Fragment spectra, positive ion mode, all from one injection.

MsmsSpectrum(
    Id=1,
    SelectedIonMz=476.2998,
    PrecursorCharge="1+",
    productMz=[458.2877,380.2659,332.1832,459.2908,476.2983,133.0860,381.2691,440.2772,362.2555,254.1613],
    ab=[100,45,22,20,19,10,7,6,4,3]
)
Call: No confident match or formula. RT 2.6 min.

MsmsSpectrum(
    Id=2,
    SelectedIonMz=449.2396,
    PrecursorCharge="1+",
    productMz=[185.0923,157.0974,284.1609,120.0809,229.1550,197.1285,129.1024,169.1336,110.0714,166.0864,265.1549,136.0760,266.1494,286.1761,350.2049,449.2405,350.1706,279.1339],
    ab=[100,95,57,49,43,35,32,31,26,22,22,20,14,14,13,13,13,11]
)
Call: Ion C22H33N4O6+, likely [M+H]+ of C22H32N4O6; structure open. Class: Polypeptides. Estimated probability 0.98. RT 2.6 min.
Peaks: 110.0714 = C5H8N3+; 136.0760 = C8H10NO+; 157.0974 = C7H13N2O2+; 166.0864 = C9H12NO2+; 169.1336 = C9H17N2O+; 185.0923 = C8H13N2O3+; 197.1285 = C10H17N2O2+; 229.1550 = C11H21N2O3+; 265.1549 = C14H21N2O3+; 266.1494 = C13H20N3O3+; 279.1339 = C14H19N2O4+; 284.1609 = C13H22N3O4+; 286.1761 = C13H24N3O4+; 350.1706 = C17H24N3O5+; 449.2405 = C22H33N4O6+ precursor
Candidates for C22H32N4O6 [M+H]+, with the chance of each: CC(C)C(NC(=O)C1CCCN1C(=O)C(N)CO)C(=O)NC(Cc1ccccc1)C(=O)O (in silico) (0.10); other (0.90)

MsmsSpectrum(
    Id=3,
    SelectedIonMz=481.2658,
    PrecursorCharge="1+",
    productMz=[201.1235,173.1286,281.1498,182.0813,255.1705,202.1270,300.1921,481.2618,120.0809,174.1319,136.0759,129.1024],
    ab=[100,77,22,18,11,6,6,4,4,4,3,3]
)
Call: Ion C23H37N4O7+, likely [M+H]+ of C23H36N4O7; structure open. Class: Polypeptides. Estimated probability 1.00. RT 2.6 min.
Peaks: 173.1286 = C8H17N2O2+; 182.0813 = C9H12NO3+; 201.1235 = C9H17N2O3+; 255.1705 = C13H23N2O3+; 281.1498 = C14H21N2O4+; 300.1921 = C14H26N3O4+; 481.2618 = C23H37N4O7+ precursor
Candidates for C23H36N4O7 [M+H]+, with the chance of each: CCC(C)C(NC(=O)C(N)CO)C(=O)NC(C(=O)NC(Cc1ccc(O)cc1)C(=O)O)C(C)C (in silico) (0.06); CC(C)CC(NC(=O)C(N)CO)C(=O)NC(C(=O)NC(Cc1ccc(O)cc1)C(=O)O)C(C)C (in silico) (0.04); other (0.90)

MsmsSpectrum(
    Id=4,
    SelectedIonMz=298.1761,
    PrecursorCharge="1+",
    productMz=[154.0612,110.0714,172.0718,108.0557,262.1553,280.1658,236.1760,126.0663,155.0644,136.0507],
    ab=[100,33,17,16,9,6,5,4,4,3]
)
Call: Ion C14H24N3O4+, likely [M+H]+ of C14H23N3O4; structure open. Class: Carboxylic acids and derivatives. Estimated probability 1.00. RT 2.9 min.
Peaks: 108.0557 = C5H6N3+; 110.0714 = C5H8N3+; 126.0663 = C5H8N3O+; 154.0612 = C6H8N3O2+; 172.0718 = C6H10N3O3+; 236.1760 = C13H22N3O+; 262.1553 = C14H20N3O2+; 280.1658 = C14H22N3O3+
Candidates for C14H23N3O4 [M+H]+, with the chance of each: CCCCCCCC(=O)NC(C(=O)O)C(O)c1cnc[nH]1 (in silico) (0.17); other (0.83)

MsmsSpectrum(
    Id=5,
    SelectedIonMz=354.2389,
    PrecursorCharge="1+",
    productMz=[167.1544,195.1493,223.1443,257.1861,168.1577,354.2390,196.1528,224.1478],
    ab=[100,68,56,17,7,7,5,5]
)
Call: Ion C18H32N3O4+, likely [M+H]+ of C18H31N3O4; structure open. Class: Carboxylic acids and derivatives. Estimated probability 0.92. RT 2.7 min.
Peaks: 167.1544 = C10H19N2+; 195.1493 = C11H19N2O+; 223.1443 = C12H19N2O2+; 257.1861 = C13H25N2O3+; 354.2390 = C18H32N3O4+ precursor

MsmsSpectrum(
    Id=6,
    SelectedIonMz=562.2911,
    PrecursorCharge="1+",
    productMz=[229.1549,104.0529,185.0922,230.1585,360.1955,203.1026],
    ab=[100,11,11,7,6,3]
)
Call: Ion C24H44N5O8S+, likely [M+H]+ of C24H43N5O8S; structure open. Estimated probability 0.91. RT 2.7 min.
Peaks: 104.0529 = C4H10NS+; 185.0922 = C8H13N2O3+; 229.1549 = C11H21N2O3+; 360.1955 = C16H30N3O4S+

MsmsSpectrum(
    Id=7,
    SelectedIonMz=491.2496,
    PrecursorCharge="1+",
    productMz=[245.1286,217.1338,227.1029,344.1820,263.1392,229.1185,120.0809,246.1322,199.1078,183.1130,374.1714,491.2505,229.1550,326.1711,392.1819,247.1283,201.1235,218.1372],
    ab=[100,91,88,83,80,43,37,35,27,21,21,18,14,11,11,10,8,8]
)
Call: Ion C24H35N4O7+, likely [M+H]+ of C24H34N4O7; structure open. Class: Polypeptides. Estimated probability 0.97. RT 2.8 min.
Peaks: 183.1130 = C9H15N2O2+; 199.1078 = C9H15N2O3+; 201.1235 = C9H17N2O3+; 217.1338 = C13H17N2O+; 227.1029 = C10H15N2O4+; 229.1185 = C10H17N2O4+; 229.1550 = C11H21N2O3+; 245.1286 = C14H17N2O2+; 247.1283 = C10H19N2O5+; 263.1392 = C14H19N2O3+; 326.1711 = C15H24N3O5+; 344.1820 = C15H26N3O6+; 374.1714 = C19H24N3O5+; 392.1819 = C19H26N3O6+; 491.2505 = C24H35N4O7+ precursor
Candidates for C24H34N4O7 [M+H]+, with the chance of each: CC(C)C(NC(=O)C(CCC(=O)O)NC(=O)C1CCCN1C(=O)C(N)Cc1ccccc1)C(=O)O (in silico) (0.23); other (0.77)

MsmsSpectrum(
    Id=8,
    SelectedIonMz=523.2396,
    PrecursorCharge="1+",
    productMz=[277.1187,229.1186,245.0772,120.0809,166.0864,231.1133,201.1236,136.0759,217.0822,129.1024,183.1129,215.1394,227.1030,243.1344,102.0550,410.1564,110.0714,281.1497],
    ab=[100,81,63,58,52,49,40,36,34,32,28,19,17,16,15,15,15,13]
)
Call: Ion C24H35N4O9+, likely [M+H]+ of C24H34N4O9; structure open. Estimated probability 1.00. RT 2.5 min.
Peaks: 102.0550 = C4H8NO2+; 110.0714 = C5H8N3+; 136.0759 = C8H10NO+; 166.0864 = C9H12NO2+; 183.1129 = C9H15N2O2+; 201.1236 = C9H17N2O3+; 215.1394 = C10H19N2O3+; 217.0822 = C8H13N2O5+; 227.1030 = C10H15N2O4+; 229.1186 = C10H17N2O4+; 231.1133 = C13H15N2O2+; 243.1344 = C11H19N2O4+; 245.0772 = C9H13N2O6+; 277.1187 = C14H17N2O4+; 281.1497 = C14H21N2O4+; 410.1564 = C18H24N3O8+

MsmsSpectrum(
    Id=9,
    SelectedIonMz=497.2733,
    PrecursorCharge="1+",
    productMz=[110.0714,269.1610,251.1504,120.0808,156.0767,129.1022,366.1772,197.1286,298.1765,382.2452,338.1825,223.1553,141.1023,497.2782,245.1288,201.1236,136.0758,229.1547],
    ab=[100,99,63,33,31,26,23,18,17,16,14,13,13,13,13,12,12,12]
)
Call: Ion C22H37N6O7+, likely [M+H]+ of C22H36N6O7; structure open. Class: Polypeptides. Estimated probability 0.95. RT 2.7 min.
Peaks: 110.0714 = C5H8N3+; 136.0758 = C8H10NO+; 141.1023 = C7H13N2O+; 156.0767 = C6H10N3O2+; 197.1286 = C10H17N2O2+; 201.1236 = C9H17N2O3+; 223.1553 = C11H19N4O+; 229.1547 = C11H21N2O3+; 245.1288 = C14H17N2O2+; 251.1504 = C12H19N4O2+; 269.1610 = C12H21N4O3+; 298.1765 = C14H24N3O4+; 338.1825 = C15H24N5O4+; 366.1772 = C16H24N5O5+; 382.2452 = C18H32N5O4+; 497.2782 = C22H37N6O7+ precursor

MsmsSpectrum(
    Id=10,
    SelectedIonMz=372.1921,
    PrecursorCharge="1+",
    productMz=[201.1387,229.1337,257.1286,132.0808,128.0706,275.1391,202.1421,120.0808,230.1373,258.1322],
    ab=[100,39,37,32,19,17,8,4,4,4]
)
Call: Ion C20H26N3O4+, likely [M+H]+ of C20H25N3O4; structure open. Class: Carboxylic acids and derivatives. Estimated probability 0.98. RT 2.8 min.
Peaks: 128.0706 = C6H10NO2+; 132.0808 = C9H10N+; 201.1387 = C13H17N2+; 229.1337 = C14H17N2O+; 257.1286 = C15H17N2O2+; 275.1391 = C15H19N2O3+

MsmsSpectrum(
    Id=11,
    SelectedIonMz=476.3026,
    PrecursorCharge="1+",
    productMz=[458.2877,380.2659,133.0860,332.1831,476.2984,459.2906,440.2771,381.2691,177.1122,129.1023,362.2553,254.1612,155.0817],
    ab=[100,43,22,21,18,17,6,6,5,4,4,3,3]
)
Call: No confident match or formula. RT 2.6 min.

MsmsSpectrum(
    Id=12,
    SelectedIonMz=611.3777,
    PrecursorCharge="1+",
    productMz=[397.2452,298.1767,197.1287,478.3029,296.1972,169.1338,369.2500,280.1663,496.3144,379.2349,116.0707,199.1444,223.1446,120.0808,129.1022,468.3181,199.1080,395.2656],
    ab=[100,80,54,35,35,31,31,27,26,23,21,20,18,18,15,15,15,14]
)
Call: Ion C29H51N6O8+, likely [M+H]+ of C29H50N6O8; structure open. Class: Polypeptides. Estimated probability 0.93. RT 2.7 min.
Peaks: 116.0707 = C5H10NO2+; 169.1338 = C9H17N2O+; 197.1287 = C10H17N2O2+; 199.1080 = C9H15N2O3+; 199.1444 = C10H19N2O2+; 223.1446 = C12H19N2O2+; 280.1663 = C14H22N3O3+; 296.1972 = C15H26N3O3+; 298.1767 = C14H24N3O4+; 379.2349 = C19H31N4O4+; 397.2452 = C19H33N4O5+; 468.3181 = C23H42N5O5+; 478.3029 = C24H40N5O5+; 496.3144 = C24H42N5O6+
Candidates for C29H50N6O8 [M+H]+, with the chance of each: CC(C)C(NC(=O)C(NC(=O)C1CCCN1C(=O)C(N)C(C)O)C(C)C)C(=O)NC(C(=O)N1CCCC1C(=O)O)C(C)C (in silico) (0.19); other (0.81)

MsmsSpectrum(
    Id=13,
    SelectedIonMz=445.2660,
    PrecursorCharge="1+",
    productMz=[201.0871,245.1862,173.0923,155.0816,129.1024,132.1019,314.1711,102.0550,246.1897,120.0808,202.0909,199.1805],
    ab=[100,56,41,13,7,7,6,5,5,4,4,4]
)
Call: Ion C20H37N4O7+, likely [M+H]+ of C20H36N4O7; structure open. Class: Polypeptides. Estimated probability 1.00. RT 2.6 min.
Peaks: 102.0550 = C4H8NO2+; 132.1019 = C6H14NO2+; 155.0816 = C7H11N2O2+; 173.0923 = C7H13N2O3+; 201.0871 = C8H13N2O4+; 245.1862 = C12H25N2O3+; 314.1711 = C14H24N3O5+

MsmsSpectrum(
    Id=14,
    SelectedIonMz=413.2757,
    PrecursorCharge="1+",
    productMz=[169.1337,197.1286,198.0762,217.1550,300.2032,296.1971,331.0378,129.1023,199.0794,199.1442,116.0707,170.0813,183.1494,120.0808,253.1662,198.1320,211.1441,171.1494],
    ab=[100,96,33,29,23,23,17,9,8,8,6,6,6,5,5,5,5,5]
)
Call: Ion C20H37N4O5+, likely [M+H]+ of C20H36N4O5; structure open. Class: Polypeptides. Estimated probability 0.95. RT 2.5 min.
Peaks: 116.0707 = C5H10NO2+; 169.1337 = C9H17N2O+; 170.0813 = C8H12NO3+; 171.1494 = C9H19N2O+; 183.1494 = C10H19N2O+; 197.1286 = C10H17N2O2+; 198.0762 = C9H12NO4+; 199.1442 = C10H19N2O2+; 211.1441 = C11H19N2O2+; 217.1550 = C10H21N2O3+; 253.1662 = C12H21N4O2+; 296.1971 = C15H26N3O3+
Candidates for C20H36N4O5 [M+H]+, with the chance of each: CC(C)C(NC(=O)C(NC(=O)C(NC(=O)C1CCCN1)C(C)C)C(C)C)C(=O)O (in silico) (0.19); other (0.81)

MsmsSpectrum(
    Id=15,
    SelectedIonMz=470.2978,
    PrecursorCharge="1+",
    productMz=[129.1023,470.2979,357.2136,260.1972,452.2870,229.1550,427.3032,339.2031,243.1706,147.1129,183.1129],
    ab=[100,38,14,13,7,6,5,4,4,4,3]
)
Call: Ion formula C22H40N5O6+; adduct and structure open. Estimated probability 0.91. RT 2.5 min.
Peaks: 147.1129 = C6H15N2O2+; 229.1550 = C11H21N2O3+; 243.1706 = C12H23N2O3+; 260.1972 = C12H26N3O3+; 339.2031 = C16H27N4O4+; 357.2136 = C16H29N4O5+; 452.2870 = C22H38N5O5+; 470.2979 = C22H40N5O6+ precursor

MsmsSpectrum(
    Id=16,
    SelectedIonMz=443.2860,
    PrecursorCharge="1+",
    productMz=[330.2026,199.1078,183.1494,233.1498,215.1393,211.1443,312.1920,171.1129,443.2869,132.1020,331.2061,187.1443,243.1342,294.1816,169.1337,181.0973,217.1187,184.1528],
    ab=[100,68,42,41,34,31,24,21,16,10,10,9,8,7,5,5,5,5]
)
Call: Ion C21H39N4O6+, likely [M+H]+ of C21H38N4O6; structure open. Class: Polypeptides. Estimated probability 1.00. RT 2.8 min.
Peaks: 132.1020 = C6H14NO2+; 169.1337 = C9H17N2O+; 171.1129 = C8H15N2O2+; 181.0973 = C9H13N2O2+; 183.1494 = C10H19N2O+; 187.1443 = C9H19N2O2+; 199.1078 = C9H15N2O3+; 211.1443 = C11H19N2O2+; 215.1393 = C10H19N2O3+; 217.1187 = C9H17N2O4+; 233.1498 = C10H21N2O4+; 243.1342 = C11H19N2O4+; 294.1816 = C15H24N3O3+; 312.1920 = C15H26N3O4+; 330.2026 = C15H28N3O5+; 443.2869 = C21H39N4O6+ precursor

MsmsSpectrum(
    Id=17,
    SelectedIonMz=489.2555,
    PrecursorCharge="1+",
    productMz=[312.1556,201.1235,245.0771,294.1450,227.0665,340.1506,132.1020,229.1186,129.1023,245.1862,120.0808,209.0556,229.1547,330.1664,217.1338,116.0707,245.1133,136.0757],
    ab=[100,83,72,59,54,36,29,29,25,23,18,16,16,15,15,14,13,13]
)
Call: Ion C21H37N4O9+, likely [M+H]+ of C21H36N4O9; structure open. Estimated probability 0.98. RT 2.8 min.
Peaks: 116.0707 = C5H10NO2+; 132.1020 = C6H14NO2+; 136.0757 = C8H10NO+; 201.1235 = C9H17N2O3+; 209.0556 = C9H9N2O4+; 217.1338 = C13H17N2O+; 227.0665 = C9H11N2O5+; 229.1186 = C10H17N2O4+; 229.1547 = C11H21N2O3+; 245.0771 = C9H13N2O6+; 245.1133 = C10H17N2O5+; 245.1862 = C12H25N2O3+; 294.1450 = C14H20N3O4+; 312.1556 = C14H22N3O5+; 330.1664 = C14H24N3O6+; 340.1506 = C15H22N3O6+

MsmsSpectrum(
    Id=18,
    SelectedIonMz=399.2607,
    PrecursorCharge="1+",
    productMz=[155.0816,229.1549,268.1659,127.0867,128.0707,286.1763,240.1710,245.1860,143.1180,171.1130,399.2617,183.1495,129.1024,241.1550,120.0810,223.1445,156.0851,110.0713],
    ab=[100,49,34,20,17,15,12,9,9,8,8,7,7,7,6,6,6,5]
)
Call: Ion C19H35N4O5+, likely [M+H]+ of C19H34N4O5; structure open. Class: Polypeptides. Estimated probability 0.97. RT 2.7 min.
Peaks: 110.0713 = C5H8N3+; 127.0867 = C6H11N2O+; 128.0707 = C6H10NO2+; 143.1180 = C7H15N2O+; 155.0816 = C7H11N2O2+; 171.1130 = C8H15N2O2+; 183.1495 = C10H19N2O+; 223.1445 = C12H19N2O2+; 229.1549 = C11H21N2O3+; 240.1710 = C12H22N3O2+; 241.1550 = C12H21N2O3+; 245.1860 = C12H25N2O3+; 268.1659 = C13H22N3O3+; 286.1763 = C13H24N3O4+; 399.2617 = C19H35N4O5+ precursor

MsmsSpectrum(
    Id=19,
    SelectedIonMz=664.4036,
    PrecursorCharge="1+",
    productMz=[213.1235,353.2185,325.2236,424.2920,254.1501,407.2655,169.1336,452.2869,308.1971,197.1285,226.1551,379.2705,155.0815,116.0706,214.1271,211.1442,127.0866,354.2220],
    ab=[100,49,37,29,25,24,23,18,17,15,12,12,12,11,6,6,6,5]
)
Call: Ion C32H54N7O8+, likely [M+H]+ of C32H53N7O8; structure open. Class: Polypeptides. Estimated probability 0.97. RT 2.6 min.
Peaks: 116.0706 = C5H10NO2+; 127.0866 = C6H11N2O+; 155.0815 = C7H11N2O2+; 169.1336 = C9H17N2O+; 197.1285 = C10H17N2O2+; 211.1442 = C11H19N2O2+; 213.1235 = C10H17N2O3+; 226.1551 = C11H20N3O2+; 254.1501 = C12H20N3O3+; 308.1971 = C16H26N3O3+; 452.2869 = C22H38N5O5+

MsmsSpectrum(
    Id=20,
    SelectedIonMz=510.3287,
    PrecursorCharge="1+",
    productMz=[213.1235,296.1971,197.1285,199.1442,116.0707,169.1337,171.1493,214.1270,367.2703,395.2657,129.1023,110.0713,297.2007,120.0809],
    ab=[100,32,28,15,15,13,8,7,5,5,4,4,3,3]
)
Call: Ion C25H44N5O6+, likely [M+H]+ of C25H43N5O6; structure open. Class: Polypeptides. Estimated probability 1.00. RT 2.6 min.
Peaks: 116.0707 = C5H10NO2+; 169.1337 = C9H17N2O+; 171.1493 = C9H19N2O+; 197.1285 = C10H17N2O2+; 199.1442 = C10H19N2O2+; 213.1235 = C10H17N2O3+; 296.1971 = C15H26N3O3+; 367.2703 = C19H35N4O3+; 395.2657 = C20H35N4O4+
Candidates for C25H43N5O6 [M+H]+, with the chance of each: CC(C)C(N)C(=O)NC(C(=O)NC(C(=O)N1CCCC1C(=O)N1CCCC1C(=O)O)C(C)C)C(C)C (0.49); CC(C)C(N)C(=O)NC(C(=O)N1CCCC1C(=O)NC(C(=O)N1CCCC1C(=O)O)C(C)C)C(C)C (0.03); other (0.48)

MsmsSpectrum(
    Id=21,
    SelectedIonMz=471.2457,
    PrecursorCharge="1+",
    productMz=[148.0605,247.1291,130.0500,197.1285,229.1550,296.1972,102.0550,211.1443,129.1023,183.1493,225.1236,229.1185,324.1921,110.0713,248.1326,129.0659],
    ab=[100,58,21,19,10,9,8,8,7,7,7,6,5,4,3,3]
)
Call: Ion C21H35N4O8+, likely [M+H]+ of C21H34N4O8; structure open. Class: Polypeptides. Estimated probability 0.97. RT 2.4 min.
Peaks: 102.0550 = C4H8NO2+; 130.0500 = C5H8NO3+; 148.0605 = C5H10NO4+; 183.1493 = C10H19N2O+; 197.1285 = C10H17N2O2+; 211.1443 = C11H19N2O2+; 225.1236 = C11H17N2O3+; 229.1185 = C10H17N2O4+; 229.1550 = C11H21N2O3+; 247.1291 = C10H19N2O5+; 296.1972 = C15H26N3O3+; 324.1921 = C16H26N3O4+

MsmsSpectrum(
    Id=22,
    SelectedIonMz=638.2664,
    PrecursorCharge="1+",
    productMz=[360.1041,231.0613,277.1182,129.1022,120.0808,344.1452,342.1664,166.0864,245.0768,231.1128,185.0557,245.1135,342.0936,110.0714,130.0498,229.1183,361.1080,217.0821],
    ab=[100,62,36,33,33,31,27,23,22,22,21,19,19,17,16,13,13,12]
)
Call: Ion C28H40N5O12+, likely [M+H]+ of C28H39N5O12; structure open. Class: Carboxylic acids and derivatives. Estimated probability 0.96. RT 2.5 min.
Peaks: 110.0714 = C5H8N3+; 130.0498 = C5H8NO3+; 166.0864 = C9H12NO2+; 185.0557 = C7H9N2O4+; 217.0821 = C8H13N2O5+; 229.1183 = C10H17N2O4+; 231.0613 = C8H11N2O6+; 231.1128 = C13H15N2O2+; 245.0768 = C9H13N2O6+; 245.1135 = C10H17N2O5+; 277.1182 = C14H17N2O4+; 342.0936 = C13H16N3O8+; 342.1664 = C15H24N3O6+; 344.1452 = C14H22N3O7+; 360.1041 = C13H18N3O9+

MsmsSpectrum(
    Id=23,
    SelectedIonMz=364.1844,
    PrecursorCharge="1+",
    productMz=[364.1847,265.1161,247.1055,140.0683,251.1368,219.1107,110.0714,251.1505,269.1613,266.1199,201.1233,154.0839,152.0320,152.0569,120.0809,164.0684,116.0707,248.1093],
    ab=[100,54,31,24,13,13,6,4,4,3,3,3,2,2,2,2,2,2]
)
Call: Ion C16H27N3NaO5+, likely [M+Na]+ of C16H27N3O5; structure open. Estimated probability 0.98. RT 2.7 min.
Peaks: 110.0714 = C5H8N3+; 140.0683 = C5H11NNaO2+; 152.0320 = C5H7NNaO3+; 154.0839 = C6H13NNaO2+; 201.1233 = C9H17N2O3+; 219.1107 = C10H16N2NaO2+; 247.1055 = C11H16N2NaO3+; 251.1368 = C11H20N2NaO3+; 265.1161 = C11H18N2NaO4+; 364.1847 = C16H27N3NaO5+ precursor

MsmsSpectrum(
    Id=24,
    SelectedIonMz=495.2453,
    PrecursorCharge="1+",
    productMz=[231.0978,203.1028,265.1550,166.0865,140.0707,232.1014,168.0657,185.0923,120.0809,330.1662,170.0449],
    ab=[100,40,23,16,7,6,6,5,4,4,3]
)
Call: Ion C23H35N4O8+, likely [M+H]+ of C23H34N4O8; structure open. Estimated probability 1.00. RT 2.5 min.
Peaks: 140.0707 = C7H10NO2+; 166.0865 = C9H12NO2+; 168.0657 = C8H10NO3+; 185.0923 = C8H13N2O3+; 203.1028 = C8H15N2O4+; 231.0978 = C9H15N2O5+; 265.1550 = C14H21N2O3+
Candidates for C23H34N4O8 [M+H]+, with the chance of each: CC(C)C(NC(=O)C(CCC(=O)O)NC(=O)C(N)C(C)O)C(=O)NC(Cc1ccccc1)C(=O)O (in silico) (0.17); other (0.83)

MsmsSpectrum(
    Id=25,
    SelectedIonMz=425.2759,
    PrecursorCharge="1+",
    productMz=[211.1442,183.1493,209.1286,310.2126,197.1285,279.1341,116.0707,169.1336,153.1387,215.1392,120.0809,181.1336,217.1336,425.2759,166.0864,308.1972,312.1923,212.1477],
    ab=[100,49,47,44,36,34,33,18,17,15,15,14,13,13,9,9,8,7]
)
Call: Ion C21H37N4O5+, likely [M+H]+ of C21H36N4O5; structure open. Estimated probability 1.00. RT 2.6 min.
Peaks: 116.0707 = C5H10NO2+; 153.1387 = C9H17N2+; 166.0864 = C9H12NO2+; 169.1336 = C9H17N2O+; 181.1336 = C10H17N2O+; 183.1493 = C10H19N2O+; 197.1285 = C10H17N2O2+; 209.1286 = C11H17N2O2+; 211.1442 = C11H19N2O2+; 215.1392 = C10H19N2O3+; 217.1336 = C13H17N2O+; 279.1341 = C14H19N2O4+; 308.1972 = C16H26N3O3+; 310.2126 = C16H28N3O3+; 312.1923 = C15H26N3O4+; 425.2759 = C21H37N4O5+ precursor

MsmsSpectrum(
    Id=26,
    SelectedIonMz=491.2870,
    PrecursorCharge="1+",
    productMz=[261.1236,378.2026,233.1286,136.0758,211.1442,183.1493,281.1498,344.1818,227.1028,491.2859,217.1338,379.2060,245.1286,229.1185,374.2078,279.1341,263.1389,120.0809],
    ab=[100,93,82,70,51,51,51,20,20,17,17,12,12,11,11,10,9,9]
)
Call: Ion C25H39N4O6+, likely [M+H]+ of C25H38N4O6; structure open. Class: Polypeptides. Estimated probability 0.97. RT 2.9 min.
Peaks: 136.0758 = C8H10NO+; 183.1493 = C10H19N2O+; 211.1442 = C11H19N2O2+; 217.1338 = C13H17N2O+; 227.1028 = C10H15N2O4+; 229.1185 = C10H17N2O4+; 233.1286 = C13H17N2O2+; 245.1286 = C14H17N2O2+; 261.1236 = C14H17N2O3+; 263.1389 = C14H19N2O3+; 279.1341 = C14H19N2O4+; 281.1498 = C14H21N2O4+; 344.1818 = C15H26N3O6+; 374.2078 = C20H28N3O4+; 378.2026 = C19H28N3O5+; 491.2859 = C25H39N4O6+ precursor
Candidates for C25H38N4O6 [M+H]+, with the chance of each: CCC(C)C(N)C(=O)N1CCCC1C(=O)NC(Cc1ccc(O)cc1)C(=O)NC(C(=O)O)C(C)C (in silico) (0.11); CC(C)CC(N)C(=O)N1CCCC1C(=O)NC(Cc1ccc(O)cc1)C(=O)NC(C(=O)O)C(C)C (in silico) (0.08); other (0.81)

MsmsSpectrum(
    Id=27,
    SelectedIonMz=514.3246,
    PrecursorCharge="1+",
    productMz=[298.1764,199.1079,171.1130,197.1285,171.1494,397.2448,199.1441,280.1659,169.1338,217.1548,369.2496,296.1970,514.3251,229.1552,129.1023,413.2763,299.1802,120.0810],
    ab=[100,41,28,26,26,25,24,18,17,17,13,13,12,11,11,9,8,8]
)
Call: Ion C24H44N5O7+, likely [M+H]+ of C24H43N5O7; structure open. Class: Polypeptides. Estimated probability 0.98. RT 2.9 min.
Peaks: 169.1338 = C9H17N2O+; 171.1130 = C8H15N2O2+; 171.1494 = C9H19N2O+; 197.1285 = C10H17N2O2+; 199.1079 = C9H15N2O3+; 199.1441 = C10H19N2O2+; 217.1548 = C10H21N2O3+; 229.1552 = C11H21N2O3+; 280.1659 = C14H22N3O3+; 296.1970 = C15H26N3O3+; 298.1764 = C14H24N3O4+; 369.2496 = C18H33N4O4+; 397.2448 = C19H33N4O5+; 413.2763 = C20H37N4O5+; 514.3251 = C24H44N5O7+ precursor
Candidates for C24H43N5O7 [M+H]+, with the chance of each: CC(C)C(NC(=O)C(NC(=O)C(NC(=O)C1CCCN1C(=O)C(N)C(C)O)C(C)C)C(C)C)C(=O)O (in silico) (0.11); other (0.89)

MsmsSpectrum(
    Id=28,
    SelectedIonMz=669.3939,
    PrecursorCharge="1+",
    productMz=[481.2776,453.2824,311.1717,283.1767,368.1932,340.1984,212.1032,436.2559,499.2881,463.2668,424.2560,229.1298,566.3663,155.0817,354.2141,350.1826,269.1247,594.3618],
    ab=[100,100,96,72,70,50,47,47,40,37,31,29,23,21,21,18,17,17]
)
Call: Ion C30H53N8O9+, likely [M+H]+ of C30H52N8O9; structure open. Class: Polypeptides. Estimated probability 0.90. RT 2.7 min.
Peaks: 155.0817 = C7H11N2O2+; 212.1032 = C9H14N3O3+; 229.1298 = C9H17N4O3+; 269.1247 = C11H17N4O4+; 283.1767 = C13H23N4O3+; 311.1717 = C14H23N4O4+; 340.1984 = C15H26N5O4+; 354.2141 = C16H28N5O4+; 481.2776 = C22H37N6O6+; 499.2881 = C22H39N6O7+; 566.3663 = C27H48N7O6+; 594.3618 = C28H48N7O7+

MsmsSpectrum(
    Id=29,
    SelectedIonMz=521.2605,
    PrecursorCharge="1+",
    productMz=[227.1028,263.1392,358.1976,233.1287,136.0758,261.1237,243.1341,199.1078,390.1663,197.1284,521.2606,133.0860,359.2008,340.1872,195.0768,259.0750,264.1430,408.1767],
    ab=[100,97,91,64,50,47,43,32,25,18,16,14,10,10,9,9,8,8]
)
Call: Ion C25H37N4O8+, likely [M+H]+ of C25H36N4O8; structure open. Estimated probability 1.00. RT 2.8 min.
Peaks: 133.0860 = C6H13O3+; 136.0758 = C8H10NO+; 195.0768 = C9H11N2O3+; 197.1284 = C10H17N2O2+; 199.1078 = C9H15N2O3+; 227.1028 = C10H15N2O4+; 233.1287 = C13H17N2O2+; 243.1341 = C11H19N2O4+; 259.0750 = C18H11O2+; 261.1237 = C14H17N2O3+; 263.1392 = C14H19N2O3+; 340.1872 = C16H26N3O5+; 358.1976 = C16H28N3O6+; 390.1663 = C19H24N3O6+; 408.1767 = C19H26N3O7+; 521.2606 = C25H37N4O8+ precursor

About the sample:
Organism: Pseudomonas sp. GM50
Acquired on: Q Exactive
Strain: Pseudomonas sp. GM50
Extract: methanol-water (1:1)
Method: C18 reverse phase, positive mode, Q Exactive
Medium: R2A
Material: culture supernatant
Project: Populus trees 153 microbial isolates
Repository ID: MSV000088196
